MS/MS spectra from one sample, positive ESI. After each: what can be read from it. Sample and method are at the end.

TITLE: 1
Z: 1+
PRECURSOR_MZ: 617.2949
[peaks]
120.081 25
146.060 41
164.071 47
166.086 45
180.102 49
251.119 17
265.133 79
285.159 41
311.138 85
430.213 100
C34H41N4O7+; most likely C34H40N4O7 as [M+H]+. No structure assigned. Confidence 0.97. Retention time: 4.7 min.
Candidates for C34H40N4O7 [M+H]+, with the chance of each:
C=CC1=C(C)C(Cc2[nH]c(C3c4[nH]c(Cc5[nH]c(C=O)c(C)c5CC)c(C)c4C(O)C3C(=O)O)c(CCC(=O)O)c2C)NC1=O (in silico) 0.11
not listed 0.89
Fragment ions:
430.213 = C26H28N3O3+ loss of C8H13NO4
311.138 = C18H19N2O3+
285.159 = C17H21N2O2+
265.133 = C17H17N2O+
251.119 = C16H15N2O+
180.102 = C10H14NO2+
166.086 = C9H12NO2+
164.071 = C9H10NO2+
146.060 = C9H8NO+
120.081 = C8H10N+

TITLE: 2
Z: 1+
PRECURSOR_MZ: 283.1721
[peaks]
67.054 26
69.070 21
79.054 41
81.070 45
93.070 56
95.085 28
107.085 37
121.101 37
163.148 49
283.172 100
Composition C16H27O2S+; not identified further. This ion alone may not settle the call. Confidence 0.90. Retention time: 4.9 min.
Fragment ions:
283.172 = C16H27O2S+ precursor
163.148 = C12H19+ loss of C4H8O2S
121.101 = C9H13+ loss of C7H14O2S
107.085 = C8H11+ loss of C8H16O2S
95.085 = C7H11+ loss of C9H16O2S
93.070 = C7H9+ loss of C9H18O2S
81.070 = C6H9+
79.054 = C6H7+
69.070 = C5H9+
67.054 = C5H7+

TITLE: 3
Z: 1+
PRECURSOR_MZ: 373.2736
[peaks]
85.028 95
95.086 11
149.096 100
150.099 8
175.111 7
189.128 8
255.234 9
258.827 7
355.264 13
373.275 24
Best ion formula, uncertain: C24H37O3+. Confidence 0.84. Retention time: 6.0 min.
Fragment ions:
373.275 = C24H37O3+ precursor
355.264 = C24H35O2+ loss of H2O
189.128 = C13H17O+ loss of C11H20O2
175.111 = C12H15O+ loss of C12H22O2
149.096 = C10H13O+
95.086 = C7H11+
85.028 = C4H5O2+

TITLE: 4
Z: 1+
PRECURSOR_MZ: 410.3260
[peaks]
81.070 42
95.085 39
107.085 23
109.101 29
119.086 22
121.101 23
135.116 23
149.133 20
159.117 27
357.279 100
Formula C24H40O4, ion [M+NH4]+. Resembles ChenoDeoxyCholic acid (CC(CCC(=O)O)C1CCC2C3C(O)CC4CC(O)CCC4(C)C3CCC12C) but not peak for peak; possibly an isomer. The isomer Deoxycholic acid (CC(CCC(=O)O)C1CCC2C3CCC4CC(O)CCC4(C)C3CC(O)C12C) fits about as well. Retention time: 5.8 min.
Fragment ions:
357.279 = C24H37O2+ loss of 2 H2O + NH3
159.117 = C12H15+
149.133 = C11H17+
135.116 = C10H15+
121.101 = C9H13+
119.086 = C9H11+
109.101 = C8H13+
107.085 = C8H11+
95.085 = C7H11+
81.070 = C6H9+

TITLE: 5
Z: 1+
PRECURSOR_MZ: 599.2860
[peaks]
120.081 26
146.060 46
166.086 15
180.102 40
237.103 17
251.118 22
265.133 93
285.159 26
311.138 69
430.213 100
Composition C34H39N4O6+; not identified further. This ion alone may not settle the call. Confidence 0.96. Retention time: 4.7 min.
Fragment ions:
430.213 = C26H28N3O3+ loss of C8H11NO3
311.138 = C18H19N2O3+
285.159 = C17H21N2O2+
265.133 = C17H17N2O+
251.118 = C16H15N2O+
237.103 = C15H13N2O+
180.102 = C10H14NO2+
166.086 = C9H12NO2+
146.060 = C9H8NO+
120.081 = C8H10N+

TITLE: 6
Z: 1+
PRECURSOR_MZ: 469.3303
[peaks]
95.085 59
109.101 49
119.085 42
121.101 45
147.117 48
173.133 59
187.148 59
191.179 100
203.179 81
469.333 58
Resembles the [M+H-H2O]+ spectrum of 3-O-acetyl-11-hydroxy-beta-boswellic acid (CC(=O)OC1CCC2(C)C(CCC3(C)C2C(O)C=C2C4C(C)C(C)CCC4(C)CCC23C)C1(C)C(=O)O, m/z 497.3625); the precursor differs by -C2H4. That gives C30H45O4+. The link is tentative. Retention time: 5.4 min.
Fragment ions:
469.333 = C30H45O4+ precursor
203.179 = C15H23+
191.179 = C14H23+
187.148 = C14H19+
173.133 = C13H17+
147.117 = C11H15+
121.101 = C9H13+
119.085 = C9H11+
109.101 = C8H13+
95.085 = C7H11+

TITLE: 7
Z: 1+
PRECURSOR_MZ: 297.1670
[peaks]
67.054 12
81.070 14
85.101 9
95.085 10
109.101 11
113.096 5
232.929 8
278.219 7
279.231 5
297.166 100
Composition C14H26NaO5+; not identified further. This ion alone may not settle the call. Confidence 0.91. Retention time: 4.8 min.
Fragment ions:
297.166 = C14H26NaO5+ precursor
113.096 = C7H13O+ loss of C7H13NaO4
109.101 = C8H13+ loss of C6H13NaO5
95.085 = C7H11+
85.101 = C6H13+
81.070 = C6H9+
67.054 = C5H7+

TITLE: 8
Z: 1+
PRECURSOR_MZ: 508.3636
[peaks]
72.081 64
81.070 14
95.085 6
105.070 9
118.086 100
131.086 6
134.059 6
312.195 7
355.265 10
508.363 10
C29H50NO6+; most likely C29H49NO6 as [M+H]+. No structure assigned. Class: Steroids and steroid derivatives. Confidence 0.91. Retention time: 4.8 min.
Candidates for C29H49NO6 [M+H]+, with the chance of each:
CC(C)C(NC1CCC2(C)C(C1)CC(O)C1C2CC(O)C2(C)C(C(C)CCC(=O)O)CCC12)C(=O)O (in silico) 0.14
not listed 0.86
Fragment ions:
508.363 = C29H50NO6+ precursor
131.086 = C10H11+
118.086 = C5H12NO2+
105.070 = C8H9+
95.085 = C7H11+
81.070 = C6H9+
72.081 = C4H10N+

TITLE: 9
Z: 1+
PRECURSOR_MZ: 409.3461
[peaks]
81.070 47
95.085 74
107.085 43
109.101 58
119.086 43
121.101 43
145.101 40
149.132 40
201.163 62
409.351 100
Level 3: related to the [M+H-H2O]+ ion of 3-Hydroxy-11-ursen-28,13-olide, CC1CCC23CCC4(C)C5(C)CCC6C(C)(C)C(O)CCC6(C)C5C=CC4(OC2=O)C3C1C, with -CO (-27.9949 Da). Ion formula C29H45O+. Treat the relationship as a lead only. Retention time: 5.9 min.
Fragment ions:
409.351 = C29H45O+ precursor
201.163 = C15H21+
149.132 = C11H17+
145.101 = C11H13+
121.101 = C9H13+
119.086 = C9H11+
109.101 = C8H13+
107.085 = C8H11+
95.085 = C7H11+
81.070 = C6H9+

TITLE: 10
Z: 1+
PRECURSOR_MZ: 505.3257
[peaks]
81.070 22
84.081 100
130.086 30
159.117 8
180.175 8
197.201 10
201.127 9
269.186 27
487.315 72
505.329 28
Precursor ion composition C28H45N2O6+; no structure assigned. Retention time: 4.9 min.
Fragment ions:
505.329 = C28H45N2O6+ precursor
487.315 = C28H43N2O5+ loss of H2O
269.186 = C14H25N2O3+
201.127 = C14H17O+
197.201 = C12H25N2+
180.175 = C12H22N+
159.117 = C12H15+
130.086 = C6H12NO2+
84.081 = C5H10N+
81.070 = C6H9+

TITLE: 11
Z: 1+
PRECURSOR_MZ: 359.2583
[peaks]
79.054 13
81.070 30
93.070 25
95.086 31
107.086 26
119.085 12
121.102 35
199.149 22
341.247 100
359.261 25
Composition C23H35O3+; not identified further. Confidence 1.00. Retention time: 4.6 min.
Candidates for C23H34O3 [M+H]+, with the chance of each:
CC12CCC(O)CC1CCC1C2CCC23CC4COC4C(=O)C2CCC13 0.11
CC12CCCCC1CCC1C2CC2OCC23C(C2COC(=O)C2)CCC13 0.05
not listed 0.84
Fragment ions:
359.261 = C23H35O3+ precursor
341.247 = C23H33O2+ loss of H2O
121.102 = C9H13+
119.085 = C9H11+
107.086 = C8H11+
95.086 = C7H11+
93.070 = C7H9+
81.070 = C6H9+
79.054 = C6H7+

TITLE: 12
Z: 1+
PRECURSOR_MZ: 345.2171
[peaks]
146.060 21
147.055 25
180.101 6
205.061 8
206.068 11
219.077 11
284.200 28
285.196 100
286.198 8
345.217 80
C20H29N2O3+; most likely C20H28N2O3 as [M+H]+. No structure assigned. Confidence 0.86. Retention time: 5.1 min.
Fragment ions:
345.217 = C20H29N2O3+ precursor
285.196 = C18H25N2O+ loss of C2H4O2
284.200 = C19H26NO+ loss of CH3NO2
219.077 = C11H11N2O3+ loss of C9H18
206.068 = C10H10N2O3+•
205.061 = C10H9N2O3+ loss of C10H20
180.101 = C10H14NO2+ loss of C10H15NO
147.055 = C8H7N2O+ loss of C12H22O2
146.060 = C9H8NO+ loss of C11H21NO2

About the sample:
Species: Mus musculus
MS platform: Q Exactive
Study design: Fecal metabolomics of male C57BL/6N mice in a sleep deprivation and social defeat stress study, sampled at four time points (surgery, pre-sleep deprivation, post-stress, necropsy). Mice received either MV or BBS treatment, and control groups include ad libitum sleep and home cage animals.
Strain: C57BL/6N
Treatment: MV
Time: surgery
Extract: methanol-water (1:1)
Material: stool
Method: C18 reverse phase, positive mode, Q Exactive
Latitude and longitude as deposited: 42.06 N, 87.67 W
Sleep: ad libitum
Study: ONR Primary - Stool
Tags: sleep, GNPS, ONR, Stool, Metabolomics
